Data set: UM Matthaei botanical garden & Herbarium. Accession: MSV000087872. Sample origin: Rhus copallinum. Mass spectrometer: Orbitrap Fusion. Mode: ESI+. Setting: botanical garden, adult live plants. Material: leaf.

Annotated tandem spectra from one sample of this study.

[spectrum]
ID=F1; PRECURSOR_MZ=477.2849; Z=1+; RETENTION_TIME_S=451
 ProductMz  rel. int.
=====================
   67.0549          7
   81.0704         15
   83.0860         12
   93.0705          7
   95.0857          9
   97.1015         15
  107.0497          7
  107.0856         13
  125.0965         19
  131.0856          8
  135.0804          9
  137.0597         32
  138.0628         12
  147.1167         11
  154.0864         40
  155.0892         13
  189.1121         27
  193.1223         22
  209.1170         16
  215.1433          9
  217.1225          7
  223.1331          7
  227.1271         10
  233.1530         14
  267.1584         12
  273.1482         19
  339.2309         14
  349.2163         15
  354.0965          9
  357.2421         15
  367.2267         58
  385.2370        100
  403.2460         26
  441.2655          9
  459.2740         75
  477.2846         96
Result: The ion is C27H41O7+.
Peak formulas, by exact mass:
477.2846 C27H41O7+ precursor
459.2740 C27H39O6+ (loss of H2O)
441.2655 C27H37O5+ (loss of 2 H2O)
385.2370 C24H33O4+ (loss of C3H8O3)
367.2267 C24H31O3+
357.2421 C23H33O3+
349.2163 C24H29O2+
339.2309 C23H31O2+
273.1482 C17H21O3+
267.1584 C15H23O4+
233.1530 C15H21O2+
227.1271 C12H19O4+
223.1331 C13H19O3+
217.1225 C14H17O2+
215.1433 C15H19O+
209.1170 C12H17O3+
193.1223 C12H17O2+
189.1121 C9H17O4+
147.1167 C11H15+
137.0597 C8H9O2+
135.0804 C9H11O+
131.0856 C10H11+
125.0965 C8H13O+
107.0856 C8H11+
107.0497 C7H7O+
97.1015 C7H13+
95.0857 C7H11+
93.0705 C7H9+
83.0860 C6H11+
81.0704 C6H9+
67.0549 C5H7+

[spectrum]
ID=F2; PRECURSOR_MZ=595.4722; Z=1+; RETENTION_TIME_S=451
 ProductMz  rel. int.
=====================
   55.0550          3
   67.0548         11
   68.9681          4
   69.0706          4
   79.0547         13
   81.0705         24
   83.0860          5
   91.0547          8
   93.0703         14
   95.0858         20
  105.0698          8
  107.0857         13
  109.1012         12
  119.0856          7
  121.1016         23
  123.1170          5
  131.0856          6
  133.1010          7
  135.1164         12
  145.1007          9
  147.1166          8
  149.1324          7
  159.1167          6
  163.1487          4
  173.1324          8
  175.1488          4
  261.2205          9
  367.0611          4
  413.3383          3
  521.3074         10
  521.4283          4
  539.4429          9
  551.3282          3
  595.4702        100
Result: The ion is C39H63O4+.
Peak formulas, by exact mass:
595.4702 C39H63O4+ precursor
261.2205 C18H29O+
175.1488 C13H19+
173.1324 C13H17+
163.1487 C12H19+
159.1167 C12H15+
149.1324 C11H17+
147.1166 C11H15+
145.1007 C11H13+
135.1164 C10H15+
133.1010 C10H13+
131.0856 C10H11+
123.1170 C9H15+
121.1016 C9H13+
119.0856 C9H11+
109.1012 C8H13+
107.0857 C8H11+
105.0698 C8H9+
95.0858 C7H11+
93.0703 C7H9+
91.0547 C7H7+
83.0860 C6H11+
81.0705 C6H9+
79.0547 C6H7+
69.0706 C5H9+
67.0548 C5H7+
55.0550 C4H7+

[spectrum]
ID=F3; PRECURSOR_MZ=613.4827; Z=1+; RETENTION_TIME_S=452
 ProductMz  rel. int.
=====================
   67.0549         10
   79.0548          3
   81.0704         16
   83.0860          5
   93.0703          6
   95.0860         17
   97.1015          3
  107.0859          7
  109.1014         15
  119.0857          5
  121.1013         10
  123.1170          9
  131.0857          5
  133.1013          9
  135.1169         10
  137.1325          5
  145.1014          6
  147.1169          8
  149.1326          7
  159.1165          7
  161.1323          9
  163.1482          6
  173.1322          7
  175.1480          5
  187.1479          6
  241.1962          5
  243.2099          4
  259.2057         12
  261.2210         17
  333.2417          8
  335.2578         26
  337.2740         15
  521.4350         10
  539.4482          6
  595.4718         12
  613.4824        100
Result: The ion is C39H65O5+. Class: Glycerolipids.
Peak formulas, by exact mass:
613.4824 C39H65O5+ precursor
595.4718 C39H63O4+ (loss of H2O)
539.4482 C36H59O3+ (loss of C3H6O2)
521.4350 C36H57O2+ (loss of C3H8O3)
337.2740 C21H37O3+
335.2578 C21H35O3+
333.2417 C21H33O3+
261.2210 C18H29O+
259.2057 C18H27O+
243.2099 C18H27+
241.1962 C18H25+
187.1479 C14H19+
175.1480 C13H19+
173.1322 C13H17+
163.1482 C12H19+
161.1323 C12H17+
159.1165 C12H15+
149.1326 C11H17+
147.1169 C11H15+
145.1014 C11H13+
137.1325 C10H17+
135.1169 C10H15+
133.1013 C10H13+
131.0857 C10H11+
123.1170 C9H15+
121.1013 C9H13+
119.0857 C9H11+
109.1014 C8H13+
107.0859 C8H11+
97.1015 C7H13+
95.0860 C7H11+
93.0703 C7H9+
83.0860 C6H11+
81.0704 C6H9+
79.0548 C6H7+
67.0549 C5H7+

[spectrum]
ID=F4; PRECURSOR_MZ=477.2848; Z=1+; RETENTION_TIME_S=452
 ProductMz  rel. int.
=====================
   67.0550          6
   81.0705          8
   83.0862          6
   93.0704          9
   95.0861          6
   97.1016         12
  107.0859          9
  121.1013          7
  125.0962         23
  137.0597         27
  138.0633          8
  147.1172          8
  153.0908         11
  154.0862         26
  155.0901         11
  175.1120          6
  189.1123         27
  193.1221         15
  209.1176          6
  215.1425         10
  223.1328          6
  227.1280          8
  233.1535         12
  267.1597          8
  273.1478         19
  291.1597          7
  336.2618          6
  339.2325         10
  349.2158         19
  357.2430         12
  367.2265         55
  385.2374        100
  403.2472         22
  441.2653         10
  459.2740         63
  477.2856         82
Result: The ion is C27H41O7+.
Peak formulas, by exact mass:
477.2856 C27H41O7+ precursor
459.2740 C27H39O6+ (loss of H2O)
441.2653 C27H37O5+ (loss of 2 H2O)
403.2472 C24H35O5+ (loss of C3H6O2)
385.2374 C24H33O4+ (loss of C3H8O3)
367.2265 C24H31O3+
357.2430 C23H33O3+
349.2158 C24H29O2+
339.2325 C23H31O2+
291.1597 C17H23O4+
273.1478 C17H21O3+
267.1597 C15H23O4+
233.1535 C15H21O2+
227.1280 C12H19O4+
223.1328 C13H19O3+
215.1425 C15H19O+
209.1176 C12H17O3+
193.1221 C12H17O2+
189.1123 C9H17O4+
175.1120 C12H15O+
153.0908 C9H13O2+
147.1172 C11H15+
137.0597 C8H9O2+
125.0962 C8H13O+
121.1013 C9H13+
107.0859 C8H11+
97.1016 C7H13+
95.0861 C7H11+
93.0704 C7H9+
83.0862 C6H11+
81.0705 C6H9+
67.0550 C5H7+

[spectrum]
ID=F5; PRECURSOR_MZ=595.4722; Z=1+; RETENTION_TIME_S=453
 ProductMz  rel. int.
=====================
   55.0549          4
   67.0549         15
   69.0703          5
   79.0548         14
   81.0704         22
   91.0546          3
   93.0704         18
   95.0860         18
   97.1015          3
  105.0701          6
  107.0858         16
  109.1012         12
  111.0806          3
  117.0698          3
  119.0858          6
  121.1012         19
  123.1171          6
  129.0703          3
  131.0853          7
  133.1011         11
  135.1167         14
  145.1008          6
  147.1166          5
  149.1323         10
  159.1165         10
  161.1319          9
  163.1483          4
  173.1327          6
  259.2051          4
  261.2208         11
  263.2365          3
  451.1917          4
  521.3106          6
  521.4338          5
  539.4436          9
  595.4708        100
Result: The ion is C39H63O4+. Class: Glycerolipids.
Peak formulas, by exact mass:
595.4708 C39H63O4+ precursor
539.4436 C36H59O3+ (loss of C3H4O)
521.4338 C36H57O2+ (loss of C3H6O2)
263.2365 C18H31O+
261.2208 C18H29O+
259.2051 C18H27O+
173.1327 C13H17+
163.1483 C12H19+
161.1319 C12H17+
159.1165 C12H15+
149.1323 C11H17+
147.1166 C11H15+
145.1008 C11H13+
135.1167 C10H15+
133.1011 C10H13+
131.0853 C10H11+
129.0703 C10H9+
123.1171 C9H15+
121.1012 C9H13+
119.0858 C9H11+
117.0698 C9H9+
111.0806 C7H11O+
109.1012 C8H13+
107.0858 C8H11+
105.0701 C8H9+
97.1015 C7H13+
95.0860 C7H11+
93.0704 C7H9+
91.0546 C7H7+
81.0704 C6H9+
79.0548 C6H7+
69.0703 C5H9+
67.0549 C5H7+
55.0549 C4H7+

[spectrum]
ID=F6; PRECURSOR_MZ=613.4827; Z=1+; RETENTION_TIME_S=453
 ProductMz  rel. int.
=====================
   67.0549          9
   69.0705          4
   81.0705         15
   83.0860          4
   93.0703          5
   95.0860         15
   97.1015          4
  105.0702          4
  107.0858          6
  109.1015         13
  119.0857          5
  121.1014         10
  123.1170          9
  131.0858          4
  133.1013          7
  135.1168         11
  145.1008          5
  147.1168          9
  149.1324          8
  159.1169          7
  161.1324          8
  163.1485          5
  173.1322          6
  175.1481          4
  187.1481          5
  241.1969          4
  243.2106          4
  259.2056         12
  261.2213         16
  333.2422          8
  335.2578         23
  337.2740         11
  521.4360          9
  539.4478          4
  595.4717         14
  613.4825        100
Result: The ion is C39H65O5+. Class: Glycerolipids.
Peak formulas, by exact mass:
613.4825 C39H65O5+ precursor
595.4717 C39H63O4+ (loss of H2O)
539.4478 C36H59O3+ (loss of C3H6O2)
521.4360 C36H57O2+ (loss of C3H8O3)
337.2740 C21H37O3+
335.2578 C21H35O3+
333.2422 C21H33O3+
261.2213 C18H29O+
259.2056 C18H27O+
243.2106 C18H27+
187.1481 C14H19+
175.1481 C13H19+
173.1322 C13H17+
163.1485 C12H19+
161.1324 C12H17+
159.1169 C12H15+
149.1324 C11H17+
147.1168 C11H15+
145.1008 C11H13+
135.1168 C10H15+
133.1013 C10H13+
131.0858 C10H11+
123.1170 C9H15+
121.1014 C9H13+
119.0857 C9H11+
109.1015 C8H13+
107.0858 C8H11+
105.0702 C8H9+
97.1015 C7H13+
95.0860 C7H11+
93.0703 C7H9+
83.0860 C6H11+
81.0705 C6H9+
69.0705 C5H9+
67.0549 C5H7+

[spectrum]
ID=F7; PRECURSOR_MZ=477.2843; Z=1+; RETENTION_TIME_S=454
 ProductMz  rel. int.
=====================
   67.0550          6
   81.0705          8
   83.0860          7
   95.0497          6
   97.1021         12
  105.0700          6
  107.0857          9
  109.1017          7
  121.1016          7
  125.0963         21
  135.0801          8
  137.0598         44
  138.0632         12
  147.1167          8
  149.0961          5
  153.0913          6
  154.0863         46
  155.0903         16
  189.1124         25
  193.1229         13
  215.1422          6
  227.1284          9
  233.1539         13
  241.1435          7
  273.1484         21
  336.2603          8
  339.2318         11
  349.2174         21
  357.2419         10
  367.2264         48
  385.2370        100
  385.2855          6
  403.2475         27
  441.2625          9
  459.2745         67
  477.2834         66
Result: The ion is C27H41O7+.
Peak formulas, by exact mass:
477.2834 C27H41O7+ precursor
459.2745 C27H39O6+ (loss of H2O)
441.2625 C27H37O5+ (loss of 2 H2O)
403.2475 C24H35O5+ (loss of C3H6O2)
385.2370 C24H33O4+ (loss of C3H8O3)
367.2264 C24H31O3+
357.2419 C23H33O3+
349.2174 C24H29O2+
339.2318 C23H31O2+
273.1484 C17H21O3+
241.1435 C13H21O4+
233.1539 C15H21O2+
227.1284 C12H19O4+
215.1422 C15H19O+
193.1229 C12H17O2+
189.1124 C9H17O4+
153.0913 C9H13O2+
149.0961 C10H13O+
147.1167 C11H15+
137.0598 C8H9O2+
135.0801 C9H11O+
125.0963 C8H13O+
121.1016 C9H13+
109.1017 C8H13+
107.0857 C8H11+
105.0700 C8H9+
97.1021 C7H13+
95.0497 C6H7O+
83.0860 C6H11+
81.0705 C6H9+
67.0550 C5H7+

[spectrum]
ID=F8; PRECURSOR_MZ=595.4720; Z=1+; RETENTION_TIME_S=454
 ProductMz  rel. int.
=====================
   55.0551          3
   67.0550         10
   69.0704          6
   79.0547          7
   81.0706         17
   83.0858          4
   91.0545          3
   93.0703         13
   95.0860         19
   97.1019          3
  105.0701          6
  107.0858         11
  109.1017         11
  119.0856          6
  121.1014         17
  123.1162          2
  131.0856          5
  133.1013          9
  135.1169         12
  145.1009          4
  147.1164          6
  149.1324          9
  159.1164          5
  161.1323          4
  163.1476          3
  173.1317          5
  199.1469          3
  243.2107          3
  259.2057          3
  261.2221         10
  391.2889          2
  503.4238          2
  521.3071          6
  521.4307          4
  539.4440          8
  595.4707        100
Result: The ion is C39H63O4+. Class: Glycerolipids.
Peak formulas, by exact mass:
595.4707 C39H63O4+ precursor
539.4440 C36H59O3+ (loss of C3H4O)
503.4238 C36H55O+ (loss of C3H8O3)
261.2221 C18H29O+
259.2057 C18H27O+
243.2107 C18H27+
173.1317 C13H17+
163.1476 C12H19+
161.1323 C12H17+
159.1164 C12H15+
149.1324 C11H17+
147.1164 C11H15+
145.1009 C11H13+
135.1169 C10H15+
133.1013 C10H13+
131.0856 C10H11+
123.1162 C9H15+
121.1014 C9H13+
119.0856 C9H11+
109.1017 C8H13+
107.0858 C8H11+
105.0701 C8H9+
97.1019 C7H13+
95.0860 C7H11+
93.0703 C7H9+
91.0545 C7H7+
83.0858 C6H11+
81.0706 C6H9+
79.0547 C6H7+
69.0704 C5H9+
67.0550 C5H7+
55.0551 C4H7+

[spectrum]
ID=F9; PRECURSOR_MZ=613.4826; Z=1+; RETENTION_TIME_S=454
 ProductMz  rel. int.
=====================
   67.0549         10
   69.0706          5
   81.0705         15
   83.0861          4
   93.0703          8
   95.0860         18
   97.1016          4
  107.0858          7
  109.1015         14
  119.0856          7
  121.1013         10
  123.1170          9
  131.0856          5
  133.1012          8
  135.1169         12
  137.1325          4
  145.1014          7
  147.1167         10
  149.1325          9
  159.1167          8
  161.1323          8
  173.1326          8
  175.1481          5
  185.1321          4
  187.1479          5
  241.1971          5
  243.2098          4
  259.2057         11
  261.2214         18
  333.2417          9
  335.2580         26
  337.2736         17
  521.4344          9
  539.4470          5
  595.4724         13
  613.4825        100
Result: The ion is C39H65O5+. Class: Glycerolipids.
Peak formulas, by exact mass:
613.4825 C39H65O5+ precursor
595.4724 C39H63O4+ (loss of H2O)
539.4470 C36H59O3+ (loss of C3H6O2)
521.4344 C36H57O2+ (loss of C3H8O3)
337.2736 C21H37O3+
335.2580 C21H35O3+
333.2417 C21H33O3+
261.2214 C18H29O+
259.2057 C18H27O+
243.2098 C18H27+
187.1479 C14H19+
185.1321 C14H17+
175.1481 C13H19+
173.1326 C13H17+
161.1323 C12H17+
159.1167 C12H15+
149.1325 C11H17+
147.1167 C11H15+
145.1014 C11H13+
137.1325 C10H17+
135.1169 C10H15+
133.1012 C10H13+
131.0856 C10H11+
123.1170 C9H15+
121.1013 C9H13+
119.0856 C9H11+
109.1015 C8H13+
107.0858 C8H11+
97.1016 C7H13+
95.0860 C7H11+
93.0703 C7H9+
83.0861 C6H11+
81.0705 C6H9+
69.0706 C5H9+
67.0549 C5H7+

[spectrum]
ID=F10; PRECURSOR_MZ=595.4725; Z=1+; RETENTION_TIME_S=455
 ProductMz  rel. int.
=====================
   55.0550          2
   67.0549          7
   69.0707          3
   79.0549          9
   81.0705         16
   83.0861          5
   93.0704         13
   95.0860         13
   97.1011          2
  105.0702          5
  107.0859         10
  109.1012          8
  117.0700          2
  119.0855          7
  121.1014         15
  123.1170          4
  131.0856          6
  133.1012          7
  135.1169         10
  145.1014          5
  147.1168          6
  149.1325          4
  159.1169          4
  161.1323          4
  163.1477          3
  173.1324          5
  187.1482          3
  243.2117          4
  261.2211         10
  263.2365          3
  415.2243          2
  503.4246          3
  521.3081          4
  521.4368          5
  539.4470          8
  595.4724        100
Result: The ion is C39H63O4+. Class: Glycerolipids.
Peak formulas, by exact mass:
595.4724 C39H63O4+ precursor
539.4470 C36H59O3+ (loss of C3H4O)
521.4368 C36H57O2+ (loss of C3H6O2)
503.4246 C36H55O+ (loss of C3H8O3)
263.2365 C18H31O+
261.2211 C18H29O+
243.2117 C18H27+
187.1482 C14H19+
173.1324 C13H17+
163.1477 C12H19+
161.1323 C12H17+
159.1169 C12H15+
149.1325 C11H17+
147.1168 C11H15+
145.1014 C11H13+
135.1169 C10H15+
133.1012 C10H13+
131.0856 C10H11+
123.1170 C9H15+
121.1014 C9H13+
119.0855 C9H11+
117.0700 C9H9+
109.1012 C8H13+
107.0859 C8H11+
105.0702 C8H9+
97.1011 C7H13+
95.0860 C7H11+
93.0704 C7H9+
83.0861 C6H11+
81.0705 C6H9+
79.0549 C6H7+
69.0707 C5H9+
67.0549 C5H7+
55.0550 C4H7+

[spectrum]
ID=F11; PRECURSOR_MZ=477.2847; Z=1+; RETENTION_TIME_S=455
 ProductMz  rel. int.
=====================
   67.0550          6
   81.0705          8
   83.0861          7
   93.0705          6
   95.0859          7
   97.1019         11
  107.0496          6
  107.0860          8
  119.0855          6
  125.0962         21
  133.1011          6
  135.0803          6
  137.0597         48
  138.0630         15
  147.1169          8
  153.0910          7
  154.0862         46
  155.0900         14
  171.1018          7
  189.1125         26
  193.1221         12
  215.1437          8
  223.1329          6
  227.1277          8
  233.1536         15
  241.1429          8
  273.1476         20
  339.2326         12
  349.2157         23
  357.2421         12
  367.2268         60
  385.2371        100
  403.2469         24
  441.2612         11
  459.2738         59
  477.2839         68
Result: The ion is C27H41O7+.
Peak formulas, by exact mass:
477.2839 C27H41O7+ precursor
459.2738 C27H39O6+ (loss of H2O)
403.2469 C24H35O5+ (loss of C3H6O2)
385.2371 C24H33O4+ (loss of C3H8O3)
367.2268 C24H31O3+
357.2421 C23H33O3+
349.2157 C24H29O2+
339.2326 C23H31O2+
273.1476 C17H21O3+
241.1429 C13H21O4+
233.1536 C15H21O2+
227.1277 C12H19O4+
223.1329 C13H19O3+
215.1437 C15H19O+
193.1221 C12H17O2+
189.1125 C9H17O4+
171.1018 C9H15O3+
153.0910 C9H13O2+
147.1169 C11H15+
137.0597 C8H9O2+
135.0803 C9H11O+
133.1011 C10H13+
125.0962 C8H13O+
119.0855 C9H11+
107.0860 C8H11+
107.0496 C7H7O+
97.1019 C7H13+
95.0859 C7H11+
93.0705 C7H9+
83.0861 C6H11+
81.0705 C6H9+
67.0550 C5H7+

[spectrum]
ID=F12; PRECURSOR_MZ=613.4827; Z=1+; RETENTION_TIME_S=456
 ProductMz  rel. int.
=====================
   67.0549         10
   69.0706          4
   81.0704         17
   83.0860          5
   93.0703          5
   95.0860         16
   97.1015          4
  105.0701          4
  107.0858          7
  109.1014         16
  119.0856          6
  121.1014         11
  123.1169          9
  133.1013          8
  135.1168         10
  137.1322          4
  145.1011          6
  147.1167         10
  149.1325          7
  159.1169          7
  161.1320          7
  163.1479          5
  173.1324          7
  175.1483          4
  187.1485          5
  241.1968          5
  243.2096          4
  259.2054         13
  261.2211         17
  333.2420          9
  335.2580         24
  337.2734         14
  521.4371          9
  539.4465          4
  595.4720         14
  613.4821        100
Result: The ion is C39H65O5+. Class: Glycerolipids.
Peak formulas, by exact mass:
613.4821 C39H65O5+ precursor
595.4720 C39H63O4+ (loss of H2O)
539.4465 C36H59O3+ (loss of C3H6O2)
521.4371 C36H57O2+ (loss of C3H8O3)
337.2734 C21H37O3+
335.2580 C21H35O3+
333.2420 C21H33O3+
261.2211 C18H29O+
259.2054 C18H27O+
187.1485 C14H19+
175.1483 C13H19+
173.1324 C13H17+
163.1479 C12H19+
161.1320 C12H17+
159.1169 C12H15+
149.1325 C11H17+
147.1167 C11H15+
145.1011 C11H13+
137.1322 C10H17+
135.1168 C10H15+
133.1013 C10H13+
123.1169 C9H15+
121.1014 C9H13+
119.0856 C9H11+
109.1014 C8H13+
107.0858 C8H11+
105.0701 C8H9+
97.1015 C7H13+
95.0860 C7H11+
93.0703 C7H9+
83.0860 C6H11+
81.0704 C6H9+
69.0706 C5H9+
67.0549 C5H7+

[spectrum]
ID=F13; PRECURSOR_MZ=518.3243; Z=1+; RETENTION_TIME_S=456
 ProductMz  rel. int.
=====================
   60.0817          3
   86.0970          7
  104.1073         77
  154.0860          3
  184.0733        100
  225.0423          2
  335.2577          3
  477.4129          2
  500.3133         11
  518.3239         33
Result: lysophosphatidylcholine; LPC 18:3; C26H48NO7P; [M+H]+.
Peak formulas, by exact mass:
518.3239 C26H49NO7P+ precursor
500.3133 C26H47NO6P+ (loss of H2O)
184.0733 C5H15NO4P+
104.1073 C5H14NO+
86.0970 C5H12N+

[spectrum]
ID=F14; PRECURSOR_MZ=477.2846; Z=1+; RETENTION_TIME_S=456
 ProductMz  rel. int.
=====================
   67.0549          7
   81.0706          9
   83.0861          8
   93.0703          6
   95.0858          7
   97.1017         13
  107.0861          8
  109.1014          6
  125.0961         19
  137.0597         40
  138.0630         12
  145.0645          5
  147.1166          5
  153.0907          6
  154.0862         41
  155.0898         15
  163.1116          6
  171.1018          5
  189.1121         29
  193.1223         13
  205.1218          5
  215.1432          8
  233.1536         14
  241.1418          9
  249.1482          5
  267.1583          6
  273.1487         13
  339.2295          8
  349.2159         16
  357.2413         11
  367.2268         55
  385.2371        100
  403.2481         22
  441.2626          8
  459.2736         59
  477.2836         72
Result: The ion is C27H41O7+.
Peak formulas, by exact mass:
477.2836 C27H41O7+ precursor
459.2736 C27H39O6+ (loss of H2O)
441.2626 C27H37O5+ (loss of 2 H2O)
403.2481 C24H35O5+ (loss of C3H6O2)
385.2371 C24H33O4+ (loss of C3H8O3)
367.2268 C24H31O3+
357.2413 C23H33O3+
349.2159 C24H29O2+
273.1487 C17H21O3+
267.1583 C15H23O4+
249.1482 C15H21O3+
233.1536 C15H21O2+
215.1432 C15H19O+
205.1218 C13H17O2+
193.1223 C12H17O2+
189.1121 C9H17O4+
171.1018 C9H15O3+
163.1116 C11H15O+
153.0907 C9H13O2+
147.1166 C11H15+
145.0645 C10H9O+
137.0597 C8H9O2+
125.0961 C8H13O+
109.1014 C8H13+
107.0861 C8H11+
97.1017 C7H13+
95.0858 C7H11+
93.0703 C7H9+
83.0861 C6H11+
81.0706 C6H9+
67.0549 C5H7+

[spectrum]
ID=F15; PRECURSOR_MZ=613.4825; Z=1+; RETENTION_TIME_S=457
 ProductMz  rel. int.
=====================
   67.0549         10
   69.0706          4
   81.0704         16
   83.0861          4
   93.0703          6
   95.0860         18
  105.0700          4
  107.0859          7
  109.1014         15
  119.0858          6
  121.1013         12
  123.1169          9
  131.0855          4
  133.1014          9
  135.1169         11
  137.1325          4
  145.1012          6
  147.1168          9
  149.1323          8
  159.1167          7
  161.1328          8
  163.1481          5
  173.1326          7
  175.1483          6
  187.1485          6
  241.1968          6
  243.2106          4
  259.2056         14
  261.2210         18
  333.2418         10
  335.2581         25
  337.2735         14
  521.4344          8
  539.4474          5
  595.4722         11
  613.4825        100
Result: The ion is C39H65O5+.
Peak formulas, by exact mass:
613.4825 C39H65O5+ precursor
595.4722 C39H63O4+ (loss of H2O)
539.4474 C36H59O3+ (loss of C3H6O2)
521.4344 C36H57O2+ (loss of C3H8O3)
337.2735 C21H37O3+
335.2581 C21H35O3+
333.2418 C21H33O3+
261.2210 C18H29O+
259.2056 C18H27O+
243.2106 C18H27+
187.1485 C14H19+
175.1483 C13H19+
173.1326 C13H17+
163.1481 C12H19+
161.1328 C12H17+
159.1167 C12H15+
149.1323 C11H17+
147.1168 C11H15+
145.1012 C11H13+
137.1325 C10H17+
135.1169 C10H15+
133.1014 C10H13+
131.0855 C10H11+
123.1169 C9H15+
121.1013 C9H13+
119.0858 C9H11+
109.1014 C8H13+
107.0859 C8H11+
105.0700 C8H9+
95.0860 C7H11+
93.0703 C7H9+
83.0861 C6H11+
81.0704 C6H9+
69.0706 C5H9+
67.0549 C5H7+

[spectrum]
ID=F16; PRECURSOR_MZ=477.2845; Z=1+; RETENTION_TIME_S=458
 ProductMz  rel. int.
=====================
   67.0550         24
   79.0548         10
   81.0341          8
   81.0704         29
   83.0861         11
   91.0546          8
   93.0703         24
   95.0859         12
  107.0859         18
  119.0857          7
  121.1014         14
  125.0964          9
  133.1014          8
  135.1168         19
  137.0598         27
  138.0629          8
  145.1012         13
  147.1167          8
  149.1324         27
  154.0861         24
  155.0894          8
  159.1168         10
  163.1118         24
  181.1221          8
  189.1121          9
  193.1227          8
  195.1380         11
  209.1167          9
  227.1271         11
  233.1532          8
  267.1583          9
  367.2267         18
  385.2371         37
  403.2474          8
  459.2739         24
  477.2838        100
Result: Best ion formula, uncertain: C27H41O7+.
Peak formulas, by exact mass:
477.2838 C27H41O7+ precursor
459.2739 C27H39O6+ (loss of H2O)
403.2474 C24H35O5+ (loss of C3H6O2)
385.2371 C24H33O4+ (loss of C3H8O3)
367.2267 C24H31O3+
267.1583 C15H23O4+
233.1532 C15H21O2+
227.1271 C12H19O4+
209.1167 C12H17O3+
195.1380 C12H19O2+
193.1227 C12H17O2+
189.1121 C9H17O4+
181.1221 C11H17O2+
163.1118 C11H15O+
159.1168 C12H15+
149.1324 C11H17+
147.1167 C11H15+
145.1012 C11H13+
137.0598 C8H9O2+
135.1168 C10H15+
133.1014 C10H13+
125.0964 C8H13O+
121.1014 C9H13+
119.0857 C9H11+
107.0859 C8H11+
95.0859 C7H11+
93.0703 C7H9+
91.0546 C7H7+
83.0861 C6H11+
81.0704 C6H9+
81.0341 C5H5O+
79.0548 C6H7+
67.0550 C5H7+

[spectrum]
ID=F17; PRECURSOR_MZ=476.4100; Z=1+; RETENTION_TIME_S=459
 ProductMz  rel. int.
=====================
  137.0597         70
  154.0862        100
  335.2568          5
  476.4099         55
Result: Ion C30H54NO3+, likely [M+H]+ of C30H53NO3; structure open. Class: Phenols.
Peak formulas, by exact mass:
476.4099 C30H54NO3+ precursor
335.2568 C21H35O3+
154.0862 C8H12NO2+
137.0597 C8H9O2+
Possible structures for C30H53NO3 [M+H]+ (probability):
N-[2-(3,4-dihydroxyphenyl)ethyl]docosanamide, CCCCCCCCCCCCCCCCCCCCCC(=O)NCCc1ccc(O)c(O)c1 (in silico), p=21%
other, p=79%

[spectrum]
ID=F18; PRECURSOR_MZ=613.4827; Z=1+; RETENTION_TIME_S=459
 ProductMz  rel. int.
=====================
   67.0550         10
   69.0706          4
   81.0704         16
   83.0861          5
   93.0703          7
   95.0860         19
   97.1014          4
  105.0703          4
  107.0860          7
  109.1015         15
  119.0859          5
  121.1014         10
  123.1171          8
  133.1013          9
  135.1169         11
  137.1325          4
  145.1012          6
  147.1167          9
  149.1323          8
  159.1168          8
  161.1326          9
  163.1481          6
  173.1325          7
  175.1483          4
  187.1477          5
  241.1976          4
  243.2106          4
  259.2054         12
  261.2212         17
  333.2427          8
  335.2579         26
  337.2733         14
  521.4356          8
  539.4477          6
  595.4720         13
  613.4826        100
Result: The ion is C39H65O5+. Class: Glycerolipids.
Peak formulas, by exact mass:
613.4826 C39H65O5+ precursor
595.4720 C39H63O4+ (loss of H2O)
539.4477 C36H59O3+ (loss of C3H6O2)
521.4356 C36H57O2+ (loss of C3H8O3)
337.2733 C21H37O3+
335.2579 C21H35O3+
333.2427 C21H33O3+
261.2212 C18H29O+
259.2054 C18H27O+
243.2106 C18H27+
187.1477 C14H19+
175.1483 C13H19+
173.1325 C13H17+
163.1481 C12H19+
161.1326 C12H17+
159.1168 C12H15+
149.1323 C11H17+
147.1167 C11H15+
145.1012 C11H13+
137.1325 C10H17+
135.1169 C10H15+
133.1013 C10H13+
123.1171 C9H15+
121.1014 C9H13+
119.0859 C9H11+
109.1015 C8H13+
107.0860 C8H11+
105.0703 C8H9+
97.1014 C7H13+
95.0860 C7H11+
93.0703 C7H9+
83.0861 C6H11+
81.0704 C6H9+
69.0706 C5H9+
67.0550 C5H7+
